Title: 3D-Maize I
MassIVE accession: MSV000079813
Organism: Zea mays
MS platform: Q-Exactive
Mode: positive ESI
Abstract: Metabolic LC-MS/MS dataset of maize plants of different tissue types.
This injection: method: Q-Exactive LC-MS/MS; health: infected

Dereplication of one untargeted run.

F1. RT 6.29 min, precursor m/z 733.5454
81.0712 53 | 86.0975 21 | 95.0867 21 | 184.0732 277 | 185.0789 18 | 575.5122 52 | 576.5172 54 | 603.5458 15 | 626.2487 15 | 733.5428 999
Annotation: No annotation.

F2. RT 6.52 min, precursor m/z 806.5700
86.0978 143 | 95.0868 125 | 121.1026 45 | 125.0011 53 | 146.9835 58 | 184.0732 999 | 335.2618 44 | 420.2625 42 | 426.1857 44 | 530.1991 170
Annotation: Likely formula C46H80NO8P ([M+H]+, ion C46H81NO8P+). Class: Glycerophospholipids. (p = 1.00).
Peaks: 146.9835 C4H4O4P+; 184.0732 C5H15NO4P+

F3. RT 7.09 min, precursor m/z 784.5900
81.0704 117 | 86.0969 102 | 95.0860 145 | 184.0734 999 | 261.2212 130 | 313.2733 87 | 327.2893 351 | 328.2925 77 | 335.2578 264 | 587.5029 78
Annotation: The ion is best explained as C44H82NO10+.
Peaks: 81.0704 C6H9+; 86.0969 C5H12N+; 95.0860 C7H11+; 184.0734 C9H12O4+•; 261.2212 C18H29O+; 313.2733 C19H37O3+; 327.2893 C20H39O3+; 335.2578 C21H35O3+; 587.5029 C38H67O4+
